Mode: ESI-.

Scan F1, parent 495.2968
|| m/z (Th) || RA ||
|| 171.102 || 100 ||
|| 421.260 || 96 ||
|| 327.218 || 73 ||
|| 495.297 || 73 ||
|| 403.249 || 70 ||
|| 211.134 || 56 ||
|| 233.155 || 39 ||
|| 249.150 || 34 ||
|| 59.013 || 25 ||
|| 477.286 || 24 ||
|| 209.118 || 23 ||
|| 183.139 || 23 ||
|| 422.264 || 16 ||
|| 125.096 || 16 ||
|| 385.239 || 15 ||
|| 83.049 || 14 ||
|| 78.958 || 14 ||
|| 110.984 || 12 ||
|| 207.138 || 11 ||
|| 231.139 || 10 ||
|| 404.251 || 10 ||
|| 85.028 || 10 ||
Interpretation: Ion formula C27H43O8-; adduct and structure open. CE 27.5.
Peak assignments: 171.102 C9H15O3-; 183.139 C11H19O2-; 209.118 C12H17O3-; 211.134 C12H19O3-; 231.139 C15H19O2-; 233.155 C15H21O2-; 249.150 C15H21O3-; 327.218 C18H31O5- (C9H12O3 lost); 385.239 C24H33O4- (C3H10O4 lost); 403.249 C24H35O5- (C3H8O3 lost); 421.260 C24H37O6- (C3H6O2 lost); 477.286 C27H41O7- (H2O lost); 495.297 C27H43O8- (precursor)

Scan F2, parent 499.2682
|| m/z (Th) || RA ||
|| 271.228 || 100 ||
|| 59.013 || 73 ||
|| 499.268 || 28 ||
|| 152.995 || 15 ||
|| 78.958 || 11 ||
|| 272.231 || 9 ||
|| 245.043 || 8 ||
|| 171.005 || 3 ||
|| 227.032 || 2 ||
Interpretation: Unassigned. CE 27.5.

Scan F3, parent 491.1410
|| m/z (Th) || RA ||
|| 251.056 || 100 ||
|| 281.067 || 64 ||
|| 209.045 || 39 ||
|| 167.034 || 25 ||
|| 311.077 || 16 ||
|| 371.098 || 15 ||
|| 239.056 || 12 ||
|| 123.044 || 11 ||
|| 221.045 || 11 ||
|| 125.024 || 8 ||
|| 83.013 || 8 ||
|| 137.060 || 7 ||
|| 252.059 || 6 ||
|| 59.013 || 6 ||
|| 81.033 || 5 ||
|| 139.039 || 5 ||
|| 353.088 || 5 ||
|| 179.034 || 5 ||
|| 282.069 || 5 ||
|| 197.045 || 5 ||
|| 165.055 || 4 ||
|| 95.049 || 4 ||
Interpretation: Ion C20H27O14-, likely [M-H]- of C20H28O14; structure open. Class: Organooxygen compounds. CE 27.5.
Ranked candidates for C20H28O14 [M-H]-: 0.49 CC(=O)c1c(O)c(C2OC(CO)C(O)C(O)C2O)c(O)c(C2OC(CO)C(O)C(O)C2O)c1O; 0.51 not listed
Peak assignments: 125.024 C6H5O3-; 139.039 C7H7O3-; 165.055 C9H9O3-; 179.034 C9H7O4-; 197.045 C9H9O5-; 209.045 C10H9O5-; 221.045 C11H9O5-; 239.056 C11H11O6-; 251.056 C12H11O6-; 281.067 C13H13O7-; 311.077 C14H15O8- (C6H12O6 lost); 353.088 C16H17O9- (C4H10O5 lost); 371.098 C16H19O10- (C4H8O4 lost)

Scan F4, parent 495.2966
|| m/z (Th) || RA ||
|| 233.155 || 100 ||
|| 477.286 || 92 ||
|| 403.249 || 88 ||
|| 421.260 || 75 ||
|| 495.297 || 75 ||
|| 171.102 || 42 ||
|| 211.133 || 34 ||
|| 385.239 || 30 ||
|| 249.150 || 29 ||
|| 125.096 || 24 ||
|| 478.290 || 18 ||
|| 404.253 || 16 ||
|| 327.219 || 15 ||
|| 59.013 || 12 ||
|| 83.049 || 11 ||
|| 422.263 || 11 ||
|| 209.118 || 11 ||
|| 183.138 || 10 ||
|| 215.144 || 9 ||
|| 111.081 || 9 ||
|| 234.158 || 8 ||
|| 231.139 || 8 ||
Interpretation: Ion formula C27H43O8-; adduct and structure open. CE 27.5.
Peak assignments: 111.081 C7H11O-; 171.102 C9H15O3-; 183.138 C11H19O2-; 209.118 C12H17O3-; 211.133 C12H19O3-; 215.144 C15H19O-; 231.139 C15H19O2-; 233.155 C15H21O2-; 249.150 C15H21O3-; 385.239 C24H33O4- (C3H10O4 lost); 403.249 C24H35O5- (C3H8O3 lost); 421.260 C24H37O6- (C3H6O2 lost); 477.286 C27H41O7- (H2O lost); 495.297 C27H43O8- (precursor)

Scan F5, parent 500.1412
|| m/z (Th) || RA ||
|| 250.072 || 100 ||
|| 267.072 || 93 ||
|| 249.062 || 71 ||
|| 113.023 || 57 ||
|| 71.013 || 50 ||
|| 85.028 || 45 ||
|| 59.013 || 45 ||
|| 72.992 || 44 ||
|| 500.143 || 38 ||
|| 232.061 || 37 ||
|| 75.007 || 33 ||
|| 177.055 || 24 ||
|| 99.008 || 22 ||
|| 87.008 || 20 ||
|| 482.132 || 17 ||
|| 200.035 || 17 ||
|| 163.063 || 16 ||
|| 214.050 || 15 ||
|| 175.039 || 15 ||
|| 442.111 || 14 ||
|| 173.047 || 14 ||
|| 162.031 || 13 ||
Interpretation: Ion formula C21H26NO13-; adduct and structure open. CE 27.5.
Peak assignments: 163.063 C9H9NO2-•; 177.055 C10H9O3-; 200.035 C11H6NO3-; 232.061 C12H10NO4-; 249.062 C9H13O8-; 250.072 C12H12NO5-; 267.072 C9H15O9-; 442.111 C19H22O12-•; 482.132 C21H24NO12- (H2O lost); 500.143 C21H26NO13- (precursor)

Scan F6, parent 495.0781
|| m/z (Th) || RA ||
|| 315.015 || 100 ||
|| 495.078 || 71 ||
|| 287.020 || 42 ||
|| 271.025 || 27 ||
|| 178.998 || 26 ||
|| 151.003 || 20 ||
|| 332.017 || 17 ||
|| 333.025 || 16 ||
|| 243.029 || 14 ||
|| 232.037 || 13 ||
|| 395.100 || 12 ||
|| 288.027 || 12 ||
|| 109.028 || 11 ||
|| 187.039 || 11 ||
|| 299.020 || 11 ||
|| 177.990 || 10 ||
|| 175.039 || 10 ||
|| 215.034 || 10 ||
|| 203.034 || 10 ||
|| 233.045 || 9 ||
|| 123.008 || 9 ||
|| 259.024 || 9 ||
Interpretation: Ion C21H19O14-, likely [M-H]- of C21H20O14; structure open. CE 27.5.
Peak assignments: 187.039 C11H7O3-; 215.034 C12H7O4-; 232.037 C12H8O5-•; 233.045 C12H9O5-; 243.029 C13H7O5-; 288.027 C14H8O7-•; 332.017 C15H8O9-•; 333.025 C15H9O9- (C6H10O5 lost); 395.100 C18H19O10- (C3O4 lost); 495.078 C21H19O14- (precursor)

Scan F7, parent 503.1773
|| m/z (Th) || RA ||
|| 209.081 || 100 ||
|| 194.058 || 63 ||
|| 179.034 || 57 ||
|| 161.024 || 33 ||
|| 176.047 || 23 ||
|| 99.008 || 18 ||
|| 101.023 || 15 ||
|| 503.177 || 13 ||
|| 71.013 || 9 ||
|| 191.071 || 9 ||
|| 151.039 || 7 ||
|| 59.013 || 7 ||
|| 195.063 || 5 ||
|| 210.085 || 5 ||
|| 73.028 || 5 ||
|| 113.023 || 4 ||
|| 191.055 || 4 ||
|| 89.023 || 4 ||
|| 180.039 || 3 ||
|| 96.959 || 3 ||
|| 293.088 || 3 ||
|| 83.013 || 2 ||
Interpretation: Ion C22H31O13-, likely [M-H]- of C22H32O13; structure open. CE 27.5.
Ranked candidates for C22H32O13 [M-H]-: 0.21 Tinosinen, COc1cc(C=CCO)cc(OC)c1OC1OC(CO)C(O)C(OC2OCC(O)(CO)C2O)C1O; 0.10 COc1cc(C=CCO)cc(OC)c1OC1OC(CO)C(O)C(O)C1OC1OCC(O)(CO)C1O; 0.06 COc1cc(C=CCOC2OC(COC3OC(CO)C(O)C3O)C(O)C(O)C2O)cc(OC)c1O; 0.05 COc1cc(C=CCO)cc(OC)c1OC1OC(CO)C(O)C(OC2OCC(O)(OC)C2O)C1O; 0.04 COc1ccc(C=CCO)c(OC)c1OC1OC(CO)C(O)C(OC2OCC(O)(CO)C2O)C1O; 0.54 not listed
Peak assignments: 151.039 C8H7O3-; 161.024 C9H5O3-; 176.047 C10H8O3-•; 179.034 C9H7O4-; 191.071 C11H11O3-; 194.058 C10H10O4-•; 209.081 C11H13O4-; 503.177 C22H31O13- (precursor)

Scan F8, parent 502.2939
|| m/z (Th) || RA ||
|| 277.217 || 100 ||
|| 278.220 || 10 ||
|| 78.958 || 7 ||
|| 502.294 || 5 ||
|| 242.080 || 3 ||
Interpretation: Ion C25H45NO7P-, likely [M-H]- of C25H46NO7P; structure open. Class: Glycerophospholipids. CE 27.5.
Ranked candidates for C25H46NO7P [M-H]-: 0.43 CCC=CCC=CCC=CCCCCCCCC(=O)OCC(O)COP(=O)(O)OCCN(C)C; 0.57 not listed
Peak assignments: 277.217 C18H29O2-; 502.294 C25H45NO7P- (precursor)

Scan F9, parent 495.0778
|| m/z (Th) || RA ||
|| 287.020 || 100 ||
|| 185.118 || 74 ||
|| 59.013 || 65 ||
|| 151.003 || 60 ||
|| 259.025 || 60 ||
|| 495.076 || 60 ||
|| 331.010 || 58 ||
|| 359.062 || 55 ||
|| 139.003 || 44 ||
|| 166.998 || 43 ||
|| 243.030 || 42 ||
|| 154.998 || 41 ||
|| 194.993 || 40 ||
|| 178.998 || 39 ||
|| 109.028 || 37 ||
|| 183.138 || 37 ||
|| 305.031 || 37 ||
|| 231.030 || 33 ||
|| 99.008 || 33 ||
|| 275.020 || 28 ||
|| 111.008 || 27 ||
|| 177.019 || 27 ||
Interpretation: Ion C21H19O14-, likely [M-H]- of C21H20O14; structure open. CE 27.5.
Peak assignments: 177.019 C9H5O4-; 231.030 C12H7O5-; 243.030 C13H7O5-; 259.025 C13H7O6-; 275.020 C13H7O7-; 305.031 C14H9O8- (C7H10O6 lost); 359.062 C14H15O11- (C7H4O3 lost); 495.076 C21H19O14- (precursor)

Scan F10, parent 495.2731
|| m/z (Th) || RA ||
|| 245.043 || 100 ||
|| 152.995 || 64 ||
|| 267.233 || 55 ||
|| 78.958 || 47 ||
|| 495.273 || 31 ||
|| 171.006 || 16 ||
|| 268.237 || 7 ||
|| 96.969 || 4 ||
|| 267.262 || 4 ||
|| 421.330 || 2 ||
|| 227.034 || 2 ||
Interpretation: Fragments are those of a lysophosphatidylglycerol. Mass fits LPG 17:1, C23H45O9P, as [M-H]-. Double-bond position and branching are not determined. CE 27.5.
Peak assignments: 152.995 C3H6O5P-; 171.006 C3H8O6P-; 245.043 C6H14O8P-; 267.233 C17H31O2-; 495.273 C23H44O9P- (precursor)

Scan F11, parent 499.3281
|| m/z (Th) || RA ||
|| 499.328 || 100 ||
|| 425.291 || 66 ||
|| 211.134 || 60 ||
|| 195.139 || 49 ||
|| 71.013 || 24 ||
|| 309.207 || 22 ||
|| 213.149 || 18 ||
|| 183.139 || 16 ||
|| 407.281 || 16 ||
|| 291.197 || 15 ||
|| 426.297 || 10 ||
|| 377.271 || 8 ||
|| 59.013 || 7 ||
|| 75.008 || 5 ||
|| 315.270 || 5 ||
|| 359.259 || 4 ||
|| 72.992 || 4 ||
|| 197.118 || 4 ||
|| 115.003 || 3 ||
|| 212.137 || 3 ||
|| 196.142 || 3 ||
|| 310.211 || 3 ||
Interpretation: Ion formula C27H47O8-; adduct and structure open. CE 27.5.
Peak assignments: 183.139 C11H19O2-; 195.139 C12H19O2-; 197.118 C11H17O3-; 211.134 C12H19O3-; 213.149 C12H21O3-; 291.197 C18H27O3-; 309.207 C18H29O4- (C9H18O4 lost); 315.270 C22H35O- (C5H12O7 lost); 377.271 C23H37O4- (C4H10O4 lost); 407.281 C24H39O5- (C3H8O3 lost); 425.291 C24H41O6- (C3H6O2 lost); 499.328 C27H47O8- (precursor)

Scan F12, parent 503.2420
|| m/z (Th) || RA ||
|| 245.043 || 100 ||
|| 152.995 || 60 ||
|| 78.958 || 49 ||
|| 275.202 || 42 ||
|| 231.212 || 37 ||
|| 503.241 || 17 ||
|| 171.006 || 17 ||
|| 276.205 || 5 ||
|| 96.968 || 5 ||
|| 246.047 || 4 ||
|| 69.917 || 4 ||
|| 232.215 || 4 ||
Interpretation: [M-H]- of LPG 18:4, C24H41O9P (rule-based lipid annotation). CE 27.5.
Peak assignments: 152.995 C3H6O5P-; 171.006 C3H8O6P-; 231.212 C17H27-; 245.043 C6H14O8P-; 275.202 C18H27O2-; 503.241 C24H40O9P- (precursor)

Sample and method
Study organism: Albizia julibrissin
Mass spectrometer: Q Exactive
Data set: Reference metabolome of Albizia julibrissin, several tissues, redundant spectra removed
